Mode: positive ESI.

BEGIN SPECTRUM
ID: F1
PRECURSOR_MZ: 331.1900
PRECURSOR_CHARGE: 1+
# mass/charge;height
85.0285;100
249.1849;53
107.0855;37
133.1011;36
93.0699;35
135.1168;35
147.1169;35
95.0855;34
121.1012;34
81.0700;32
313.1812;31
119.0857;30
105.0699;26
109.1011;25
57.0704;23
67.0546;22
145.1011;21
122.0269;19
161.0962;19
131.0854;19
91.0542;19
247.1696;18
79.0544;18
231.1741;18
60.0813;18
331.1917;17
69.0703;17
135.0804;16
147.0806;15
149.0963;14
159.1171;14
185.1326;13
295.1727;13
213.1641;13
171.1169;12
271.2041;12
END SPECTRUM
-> The ion is C20H27O4+. tR 3.4 min.
Assigned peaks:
57.0704 C4H9+
67.0546 C5H7+
69.0703 C5H9+
79.0544 C6H7+
81.0700 C6H9+
85.0285 C4H5O2+
91.0542 C7H7+
93.0699 C7H9+
95.0855 C7H11+
105.0699 C8H9+
107.0855 C8H11+
109.1011 C8H13+
119.0857 C9H11+
121.1012 C9H13+
131.0854 C10H11+
133.1011 C10H13+ loss of C10H14O4
135.0804 C9H11O+ loss of C11H16O3
135.1168 C10H15+ loss of C10H12O4
145.1011 C11H13+ loss of C9H14O4
147.0806 C10H11O+ loss of C10H16O3
147.1169 C11H15+ loss of C9H12O4
149.0963 C10H13O+ loss of C10H14O3
159.1171 C12H15+ loss of C8H12O4
161.0962 C11H13O+ loss of C9H14O3
171.1169 C13H15+ loss of C7H12O4
185.1326 C14H17+ loss of C6H10O4
213.1641 C16H21+ loss of C4H6O4
231.1741 C16H23O+ loss of C4H4O3
247.1696 C16H23O2+ loss of C4H4O2
249.1849 C16H25O2+ loss of C4H2O2
313.1812 C20H25O3+ loss of H2O
331.1917 precursor

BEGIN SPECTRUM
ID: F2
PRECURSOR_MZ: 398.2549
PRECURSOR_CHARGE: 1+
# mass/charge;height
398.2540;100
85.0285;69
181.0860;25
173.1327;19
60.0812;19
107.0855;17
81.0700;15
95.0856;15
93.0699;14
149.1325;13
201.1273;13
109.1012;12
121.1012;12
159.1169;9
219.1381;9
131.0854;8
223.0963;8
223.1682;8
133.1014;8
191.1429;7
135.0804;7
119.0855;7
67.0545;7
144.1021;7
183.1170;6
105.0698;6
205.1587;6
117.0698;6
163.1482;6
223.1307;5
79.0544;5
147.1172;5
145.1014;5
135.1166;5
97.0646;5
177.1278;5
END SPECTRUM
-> CAR 14:3;O2, C21H35NO6, [M+H]+; acylcarnitine by its class-specific fragments. The places of the oxygens and of any double bond are not determined. tR 3.4 min.
Assigned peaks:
60.0812 C3H10N+
67.0545 C5H7+
79.0544 C6H7+
81.0700 C6H9+
85.0285 C4H5O2+
93.0699 C7H9+
95.0856 C7H11+
97.0646 C6H9O+
105.0698 C8H9+
107.0855 C8H11+
109.1012 C8H13+
117.0698 C9H9+
119.0855 C9H11+
121.1012 C9H13+
131.0854 C10H11+
133.1014 C10H13+
135.0804 C9H11O+
135.1166 C10H15+
144.1021 C7H14NO2+
145.1014 C11H13+
147.1172 C11H15+
149.1325 C11H17+
159.1169 C12H15+
163.1482 C12H19+
173.1327 C13H17+
177.1278 C12H17O+
181.0860 C10H13O3+
183.1170 C14H15+
191.1429 C13H19O+
201.1273 C14H17O+ loss of C7H19NO5
205.1587 C14H21O+ loss of C7H15NO5
219.1381 C14H19O2+ loss of C7H17NO4
223.0963 C12H15O4+ loss of C9H21NO2
223.1682 C14H23O2+ loss of C7H13NO4
398.2540 precursor

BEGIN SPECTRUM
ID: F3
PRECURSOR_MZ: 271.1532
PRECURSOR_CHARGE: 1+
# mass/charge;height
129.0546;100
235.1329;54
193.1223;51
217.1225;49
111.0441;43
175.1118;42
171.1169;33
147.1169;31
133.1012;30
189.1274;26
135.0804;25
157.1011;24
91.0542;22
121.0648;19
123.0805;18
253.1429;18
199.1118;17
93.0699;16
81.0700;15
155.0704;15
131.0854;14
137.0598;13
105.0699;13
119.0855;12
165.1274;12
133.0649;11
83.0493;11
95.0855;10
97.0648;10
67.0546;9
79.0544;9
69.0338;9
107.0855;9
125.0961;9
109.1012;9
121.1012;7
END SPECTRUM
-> The ion is C14H23O5+. tR 3.4 min.
Assigned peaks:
67.0546 C5H7+
69.0338 C4H5O+
79.0544 C6H7+ loss of C8H16O5
81.0700 C6H9+ loss of C8H14O5
83.0493 C5H7O+ loss of C9H16O4
91.0542 C7H7+ loss of C7H16O5
93.0699 C7H9+ loss of C7H14O5
95.0855 C7H11+ loss of C7H12O5
97.0648 C6H9O+ loss of C8H14O4
105.0699 C8H9+ loss of C6H14O5
107.0855 C8H11+ loss of C6H12O5
109.1012 C8H13+ loss of C6H10O5
111.0441 C6H7O2+ loss of C8H16O3
119.0855 C9H11+ loss of C5H12O5
121.0648 C8H9O+ loss of C6H14O4
121.1012 C9H13+ loss of C5H10O5
123.0805 C8H11O+ loss of C6H12O4
125.0961 C8H13O+ loss of C6H10O4
129.0546 C6H9O3+ loss of C8H14O2
131.0854 C10H11+ loss of C4H12O5
133.0649 C9H9O+ loss of C5H14O4
133.1012 C10H13+ loss of C4H10O5
135.0804 C9H11O+ loss of C5H12O4
137.0598 C8H9O2+ loss of C6H14O3
147.1169 C11H15+ loss of C3H8O5
155.0704 C8H11O3+ loss of C6H12O2
157.1011 C12H13+ loss of C2H10O5
165.1274 C11H17O+ loss of C3H6O4
171.1169 C13H15+ loss of CH8O5
175.1118 C12H15O+ loss of C2H8O4
189.1274 C13H17O+ loss of CH6O4
193.1223 C12H17O2+ loss of C2H6O3
199.1118 C14H15O+ loss of H8O4
217.1225 C14H17O2+ loss of 3 H2O
235.1329 C14H19O3+ loss of 2 H2O
253.1429 C14H21O4+ loss of H2O

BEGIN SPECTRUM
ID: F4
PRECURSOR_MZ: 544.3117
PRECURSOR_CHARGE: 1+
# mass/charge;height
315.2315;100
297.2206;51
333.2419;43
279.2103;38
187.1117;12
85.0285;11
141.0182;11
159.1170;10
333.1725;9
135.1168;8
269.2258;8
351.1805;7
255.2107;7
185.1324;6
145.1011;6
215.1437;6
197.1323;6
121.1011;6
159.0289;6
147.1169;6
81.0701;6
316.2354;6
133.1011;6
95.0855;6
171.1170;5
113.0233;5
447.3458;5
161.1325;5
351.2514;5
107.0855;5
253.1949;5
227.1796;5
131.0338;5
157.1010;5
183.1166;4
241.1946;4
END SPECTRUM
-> Ion C27H46NO10+, likely [M+NH4]+ of C27H42O10; structure open. Likely class: Steroids and steroid derivatives. tR 3.4 min.
Assigned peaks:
81.0701 C6H9+
85.0285 C4H5O2+
95.0855 C7H11+
107.0855 C8H11+
113.0233 C5H5O3+
121.1011 C9H13+
131.0338 C5H7O4+
133.1011 C10H13+
135.1168 C10H15+
141.0182 C6H5O4+
145.1011 C11H13+
147.1169 C11H15+
157.1010 C12H13+
159.0289 C6H7O5+
159.1170 C12H15+
161.1325 C12H17+
171.1170 C13H15+
183.1166 C14H15+
185.1324 C14H17+
187.1117 C13H15O+
197.1323 C15H17+
215.1437 C15H19O+
227.1796 C17H23+
241.1946 C18H25+
253.1949 C19H25+
255.2107 C19H27+
269.2258 C20H29+
279.2103 C21H27+
297.2206 C21H29O+
315.2315 C21H31O2+
333.2419 C21H33O3+
351.1805 C19H27O6+ loss of C8H19NO4
351.2514 C21H35O4+ loss of C6H11NO6

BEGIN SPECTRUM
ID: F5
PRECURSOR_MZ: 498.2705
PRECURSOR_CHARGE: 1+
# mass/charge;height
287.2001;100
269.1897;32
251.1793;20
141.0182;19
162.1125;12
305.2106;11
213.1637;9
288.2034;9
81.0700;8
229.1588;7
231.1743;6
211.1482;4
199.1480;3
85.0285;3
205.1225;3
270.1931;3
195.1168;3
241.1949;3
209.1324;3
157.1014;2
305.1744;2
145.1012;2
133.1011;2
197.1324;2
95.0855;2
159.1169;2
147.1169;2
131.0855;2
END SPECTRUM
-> Ion C25H40NO9+, likely [M+NH4]+ of C25H36O9; structure open. Likely class: Steroids and steroid derivatives. tR 3.4 min.
Assigned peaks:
81.0700 C6H9+
141.0182 C6H5O4+
162.1125 C7H16NO3+
213.1637 C16H21+
229.1588 C16H21O+
231.1743 C16H23O+
251.1793 C19H23+
269.1897 C19H25O+
287.2001 C19H27O2+
305.2106 C19H29O3+ loss of C6H11NO6
Structure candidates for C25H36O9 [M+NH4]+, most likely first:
11-Oxo-androsterone glucuronide, CC12CC(=O)C3C(CCC4CC(OC5OC(C(=O)O)C(O)C(O)C5O)CCC43C)C1CCC2=O: 0.10
not listed: 0.90

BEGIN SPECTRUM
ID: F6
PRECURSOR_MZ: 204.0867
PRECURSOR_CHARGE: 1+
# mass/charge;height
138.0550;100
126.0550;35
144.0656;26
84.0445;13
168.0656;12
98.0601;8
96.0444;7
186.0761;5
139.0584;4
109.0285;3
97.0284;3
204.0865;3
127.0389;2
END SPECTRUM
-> The ion is C8H14NO5+. Likely class: Organooxygen compounds. tR 3.4 min.
Assigned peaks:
84.0445 C4H6NO+ loss of C4H8O4
96.0444 C5H6NO+ loss of C3H8O4
98.0601 C5H8NO+ loss of C3H6O4
126.0550 C6H8NO2+ loss of C2H6O3
138.0550 C7H8NO2+ loss of CH6O3
144.0656 C6H10NO3+ loss of C2H4O2
168.0656 C8H10NO3+ loss of 2 H2O
186.0761 C8H12NO4+ loss of H2O
204.0865 precursor

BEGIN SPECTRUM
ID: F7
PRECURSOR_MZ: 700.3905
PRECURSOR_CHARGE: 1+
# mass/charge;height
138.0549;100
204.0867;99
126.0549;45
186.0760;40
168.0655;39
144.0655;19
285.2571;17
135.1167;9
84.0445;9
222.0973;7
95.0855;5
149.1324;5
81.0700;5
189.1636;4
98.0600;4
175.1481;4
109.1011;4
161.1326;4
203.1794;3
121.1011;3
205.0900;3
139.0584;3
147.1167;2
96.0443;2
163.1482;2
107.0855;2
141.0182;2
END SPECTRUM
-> The ion is C35H58NO13+. Likely class: Steroids and steroid derivatives. tR 3.4 min.
Assigned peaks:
81.0700 C6H9+
84.0445 C4H6NO+
95.0855 C7H11+
98.0600 C5H8NO+
126.0549 C6H8NO2+
135.1167 C10H15+
138.0549 C7H8NO2+
144.0655 C6H10NO3+
149.1324 C11H17+
168.0655 C8H10NO3+
186.0760 C8H12NO4+
189.1636 C14H21+
204.0867 C8H14NO5+
222.0973 C8H16NO6+
285.2571 C21H33+

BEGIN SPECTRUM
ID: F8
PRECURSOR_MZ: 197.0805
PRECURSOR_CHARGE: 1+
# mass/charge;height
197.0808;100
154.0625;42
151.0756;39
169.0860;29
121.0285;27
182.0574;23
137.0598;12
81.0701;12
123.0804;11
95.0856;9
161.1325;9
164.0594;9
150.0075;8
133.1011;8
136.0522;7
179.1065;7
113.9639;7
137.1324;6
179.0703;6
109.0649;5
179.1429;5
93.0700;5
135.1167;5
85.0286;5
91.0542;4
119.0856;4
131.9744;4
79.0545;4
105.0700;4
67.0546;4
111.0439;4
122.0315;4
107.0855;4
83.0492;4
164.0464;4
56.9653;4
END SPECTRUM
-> Ion C10H13O4+, likely [M+H]+ of C10H12O4; structure open. tR 3.4 min.
Assigned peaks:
67.0546 C5H7+ loss of C5H6O4
79.0545 C6H7+ loss of C4H6O4
81.0701 C6H9+ loss of C4H4O4
83.0492 C5H7O+ loss of C5H6O3
85.0286 C4H5O2+ loss of C6H8O2
91.0542 C7H7+ loss of C3H6O4
93.0700 C7H9+ loss of C3H4O4
95.0856 C7H11+ loss of C3H2O4
105.0700 C8H9+ loss of C2H4O4
107.0855 C8H11+ loss of C2H2O4
109.0649 C7H9O+ loss of C3H4O3
111.0439 C6H7O2+ loss of C4H6O2
119.0856 C9H11+ loss of CH2O4
121.0285 C7H5O2+ loss of C3H8O2
123.0804 C8H11O+ loss of C2H2O3
136.0522 C8H8O2+•
137.0598 C8H9O2+ loss of C2H4O2
151.0756 C9H11O2+ loss of CH2O2
154.0625 C8H10O3+•
169.0860 C9H13O3+ loss of CO
179.0703 C10H11O3+ loss of H2O
182.0574 C9H10O4+•
197.0808 precursor

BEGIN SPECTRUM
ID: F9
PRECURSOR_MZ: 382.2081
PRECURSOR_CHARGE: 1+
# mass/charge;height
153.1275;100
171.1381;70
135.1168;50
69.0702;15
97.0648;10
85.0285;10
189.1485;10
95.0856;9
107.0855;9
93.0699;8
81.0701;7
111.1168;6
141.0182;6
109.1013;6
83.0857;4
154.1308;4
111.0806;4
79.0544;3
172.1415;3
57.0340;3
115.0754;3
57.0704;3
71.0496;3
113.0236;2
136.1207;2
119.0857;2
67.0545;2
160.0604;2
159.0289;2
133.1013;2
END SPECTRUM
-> Ion C16H32NO9+, likely [M+NH4]+ of C16H28O9; structure open. tR 3.4 min.
Assigned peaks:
69.0702 C5H9+
81.0701 C6H9+
83.0857 C6H11+
85.0285 C4H5O2+
93.0699 C7H9+
95.0856 C7H11+
97.0648 C6H9O+
107.0855 C8H11+
109.1013 C8H13+
111.1168 C8H15+
135.1168 C10H15+
141.0182 C6H5O4+
153.1275 C10H17O+
171.1381 C10H19O2+
189.1485 C10H21O3+ loss of C6H11NO6

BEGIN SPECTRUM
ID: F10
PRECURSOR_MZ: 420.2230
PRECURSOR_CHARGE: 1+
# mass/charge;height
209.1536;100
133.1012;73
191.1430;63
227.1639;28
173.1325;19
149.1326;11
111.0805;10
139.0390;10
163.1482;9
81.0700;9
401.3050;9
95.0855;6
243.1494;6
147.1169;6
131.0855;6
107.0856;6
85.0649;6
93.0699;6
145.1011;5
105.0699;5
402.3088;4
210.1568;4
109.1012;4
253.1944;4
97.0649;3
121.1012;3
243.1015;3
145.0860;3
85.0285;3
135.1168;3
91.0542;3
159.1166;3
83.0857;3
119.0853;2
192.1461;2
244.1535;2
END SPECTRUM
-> Ion C19H34NO9+, likely [M+NH4]+ of C19H30O9; structure open. tR 3.5 min.
Assigned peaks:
81.0700 C6H9+
85.0649 C5H9O+
93.0699 C7H9+
95.0855 C7H11+
105.0699 C8H9+
107.0856 C8H11+
111.0805 C7H11O+
131.0855 C10H11+
133.1012 C10H13+
139.0390 C7H7O3+
145.1011 C11H13+
147.1169 C11H15+
149.1326 C11H17+
163.1482 C12H19+
173.1325 C13H17+
191.1430 C13H19O+
209.1536 C13H21O2+
227.1639 C13H23O3+ loss of C6H11NO6

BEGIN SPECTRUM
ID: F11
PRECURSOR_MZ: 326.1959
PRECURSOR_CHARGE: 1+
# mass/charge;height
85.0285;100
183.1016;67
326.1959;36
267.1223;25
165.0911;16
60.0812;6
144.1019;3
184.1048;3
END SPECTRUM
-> Level 3: CAR 10:3;O | C17H27NO5 | [M+H]+. tR 3.5 min.
Assigned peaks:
60.0812 C3H10N+
85.0285 C4H5O2+
165.0911 C10H13O2+ loss of C7H15NO3
183.1016 C10H15O3+ loss of C7H13NO2
267.1223 C14H19O5+ loss of C3H9N
326.1959 precursor

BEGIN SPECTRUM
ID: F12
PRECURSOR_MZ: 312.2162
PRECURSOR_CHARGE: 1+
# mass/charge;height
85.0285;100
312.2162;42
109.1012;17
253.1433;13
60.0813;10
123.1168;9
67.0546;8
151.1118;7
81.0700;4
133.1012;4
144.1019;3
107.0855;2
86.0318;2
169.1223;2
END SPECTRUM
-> Level 3: CAR 10:2 | C17H29NO4 | [M+H]+. tR 3.5 min.
Assigned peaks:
60.0813 C3H10N+
67.0546 C5H7+
85.0285 C4H5O2+
109.1012 C8H13+
123.1168 C9H15+ loss of C8H15NO4
151.1118 C10H15O+ loss of C7H15NO3
253.1433 C14H21O4+ loss of C3H9N
312.2162 precursor

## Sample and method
Species: Homo sapiens
Acquired on: Q Exactive
Preparation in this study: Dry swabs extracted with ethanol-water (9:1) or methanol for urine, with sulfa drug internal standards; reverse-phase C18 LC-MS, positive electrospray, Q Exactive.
Clinical group: healthy
Extract: methanol
Method: C18 positive ESI, Q Exactive
Material: urine
Dataset: Amerindians UrbanizationGradient
